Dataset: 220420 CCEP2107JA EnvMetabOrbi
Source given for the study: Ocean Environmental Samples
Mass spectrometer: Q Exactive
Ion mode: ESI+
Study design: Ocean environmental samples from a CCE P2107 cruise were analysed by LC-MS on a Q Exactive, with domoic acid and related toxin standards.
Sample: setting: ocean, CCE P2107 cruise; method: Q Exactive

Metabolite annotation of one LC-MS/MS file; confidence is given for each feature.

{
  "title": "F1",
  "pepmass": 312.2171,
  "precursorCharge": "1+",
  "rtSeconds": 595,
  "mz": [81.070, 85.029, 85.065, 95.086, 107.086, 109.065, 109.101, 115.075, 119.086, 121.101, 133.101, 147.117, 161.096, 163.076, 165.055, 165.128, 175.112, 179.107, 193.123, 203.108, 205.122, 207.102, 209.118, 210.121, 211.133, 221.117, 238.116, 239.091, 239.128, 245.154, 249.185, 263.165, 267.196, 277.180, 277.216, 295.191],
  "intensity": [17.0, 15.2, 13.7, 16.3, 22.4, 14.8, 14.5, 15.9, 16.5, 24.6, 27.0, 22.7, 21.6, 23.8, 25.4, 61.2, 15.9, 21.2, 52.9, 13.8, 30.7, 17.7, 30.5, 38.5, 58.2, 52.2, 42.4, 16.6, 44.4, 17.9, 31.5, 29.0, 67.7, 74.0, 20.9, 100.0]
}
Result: Ion formula C17H30NO4+; adduct and structure open. (p = 1.00).
Peaks:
  m/z 81.070 C6H9+
  m/z 85.029 C4H5O2+
  m/z 85.065 C5H9O+
  m/z 95.086 C7H11+
  m/z 107.086 C8H11+
  m/z 109.065 C7H9O+
  m/z 109.101 C8H13+
  m/z 115.075 C6H11O2+
  m/z 119.086 C9H11+
  m/z 121.101 C9H13+
  m/z 133.101 C10H13+
  m/z 147.117 C11H15+
  m/z 161.096 C11H13O+
  m/z 163.076 C10H11O2+
  m/z 165.055 C9H9O3+
  m/z 165.128 C11H17O+
  m/z 179.107 C11H15O2+
  m/z 193.123 C12H17O2+
  m/z 209.118 C12H17O3+
  m/z 211.133 C12H19O3+
  m/z 239.128 C13H19O4+ (loss of C4H11N)
  m/z 245.154 C16H21O2+ (loss of CH9NO2)
  m/z 249.185 C16H25O2+ (loss of CH5NO2)
  m/z 263.165 C16H23O3+ (loss of CH7NO)
  m/z 267.196 C16H27O3+ (loss of CH3NO)
  m/z 277.180 C17H25O3+ (loss of H2O + NH3)
  m/z 295.191 C17H27O4+ (loss of NH3)

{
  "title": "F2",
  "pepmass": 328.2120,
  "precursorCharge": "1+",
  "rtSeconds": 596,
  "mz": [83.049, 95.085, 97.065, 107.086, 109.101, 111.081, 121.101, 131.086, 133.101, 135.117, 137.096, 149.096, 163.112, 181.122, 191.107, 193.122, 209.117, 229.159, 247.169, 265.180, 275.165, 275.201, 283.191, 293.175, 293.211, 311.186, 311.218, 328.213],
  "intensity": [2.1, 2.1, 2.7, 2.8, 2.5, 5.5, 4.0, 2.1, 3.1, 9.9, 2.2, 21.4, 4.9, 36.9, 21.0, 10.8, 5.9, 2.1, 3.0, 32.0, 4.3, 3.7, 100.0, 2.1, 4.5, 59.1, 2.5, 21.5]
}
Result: C17H30NO5+; most likely C17H26O5 as [M+NH4]+. No structure assigned. (p = 0.93).
Peaks:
  m/z 111.081 C7H11O+
  m/z 121.101 C9H13+
  m/z 135.117 C10H15+
  m/z 149.096 C10H13O+
  m/z 163.112 C11H15O+
  m/z 181.122 C11H17O2+
  m/z 193.122 C12H17O2+
  m/z 209.117 C12H17O3+
  m/z 265.180 C16H25O3+ (loss of CH5NO2)
  m/z 275.165 C17H23O3+ (loss of 2 H2O + NH3)
  m/z 283.191 C16H27O4+ (loss of CH3NO)
  m/z 311.186 C17H27O5+ (loss of NH3)
  m/z 328.213 precursor

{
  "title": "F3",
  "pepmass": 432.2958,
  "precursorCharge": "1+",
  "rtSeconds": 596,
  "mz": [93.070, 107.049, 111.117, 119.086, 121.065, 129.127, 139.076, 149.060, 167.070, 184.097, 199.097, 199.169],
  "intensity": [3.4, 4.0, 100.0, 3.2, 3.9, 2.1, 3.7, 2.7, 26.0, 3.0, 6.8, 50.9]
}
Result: C22H42NO7+; most likely C22H38O7 as [M+NH4]+. No structure assigned. (p = 0.96).
Peaks:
  m/z 111.117 C8H15+
  m/z 167.070 C9H11O3+
  m/z 199.097 C10H15O4+
  m/z 199.169 C12H23O2+

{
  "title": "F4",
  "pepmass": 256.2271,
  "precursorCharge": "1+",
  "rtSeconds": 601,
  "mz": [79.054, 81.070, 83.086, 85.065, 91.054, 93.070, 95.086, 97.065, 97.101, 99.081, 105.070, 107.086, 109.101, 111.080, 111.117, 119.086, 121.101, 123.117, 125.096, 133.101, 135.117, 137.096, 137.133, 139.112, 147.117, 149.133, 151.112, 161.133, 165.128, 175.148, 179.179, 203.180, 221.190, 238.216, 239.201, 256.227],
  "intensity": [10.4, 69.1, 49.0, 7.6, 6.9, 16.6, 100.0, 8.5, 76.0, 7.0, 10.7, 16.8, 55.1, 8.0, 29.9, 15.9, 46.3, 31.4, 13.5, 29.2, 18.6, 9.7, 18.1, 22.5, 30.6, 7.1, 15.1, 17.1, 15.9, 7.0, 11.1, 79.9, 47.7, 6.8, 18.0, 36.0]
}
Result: Ion formula C15H30NO2+; adduct and structure open. (p = 0.99).
Peaks:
  m/z 79.054 C6H7+
  m/z 81.070 C6H9+
  m/z 83.086 C6H11+
  m/z 85.065 C5H9O+
  m/z 91.054 C7H7+
  m/z 93.070 C7H9+
  m/z 95.086 C7H11+
  m/z 97.065 C6H9O+
  m/z 97.101 C7H13+
  m/z 99.081 C6H11O+
  m/z 105.070 C8H9+
  m/z 107.086 C8H11+
  m/z 109.101 C8H13+
  m/z 111.080 C7H11O+
  m/z 111.117 C8H15+
  m/z 119.086 C9H11+
  m/z 121.101 C9H13+
  m/z 123.117 C9H15+
  m/z 125.096 C8H13O+
  m/z 133.101 C10H13+
  m/z 135.117 C10H15+
  m/z 137.096 C9H13O+
  m/z 137.133 C10H17+
  m/z 139.112 C9H15O+
  m/z 161.133 C12H17+ (loss of C3H13NO2)
  m/z 175.148 C13H19+ (loss of C2H11NO2)
  m/z 179.179 C13H23+ (loss of C2H7NO2)
  m/z 203.180 C15H23+ (loss of 2 H2O + NH3)
  m/z 221.190 C15H25O+ (loss of H2O + NH3)
  m/z 238.216 C15H28NO+ (loss of H2O)
  m/z 239.201 C15H27O2+ (loss of NH3)
  m/z 256.227 precursor

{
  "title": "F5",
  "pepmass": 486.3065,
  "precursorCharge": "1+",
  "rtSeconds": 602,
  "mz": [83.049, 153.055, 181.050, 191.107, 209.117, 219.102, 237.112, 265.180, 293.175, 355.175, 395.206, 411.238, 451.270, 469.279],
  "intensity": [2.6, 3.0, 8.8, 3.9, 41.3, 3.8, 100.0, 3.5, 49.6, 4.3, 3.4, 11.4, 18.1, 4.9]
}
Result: C25H44NO8+; most likely C25H40O8 as [M+NH4]+. No structure assigned. (p = 0.97).
Peaks:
  m/z 181.050 C9H9O4+
  m/z 209.117 C12H17O3+
  m/z 237.112 C13H17O4+
  m/z 293.175 C17H25O4+
  m/z 355.175 C18H27O7+
  m/z 411.238 C22H35O7+ (loss of C3H9NO)
  m/z 451.270 C25H39O7+ (loss of H2O + NH3)
  m/z 469.279 C25H41O8+ (loss of NH3)
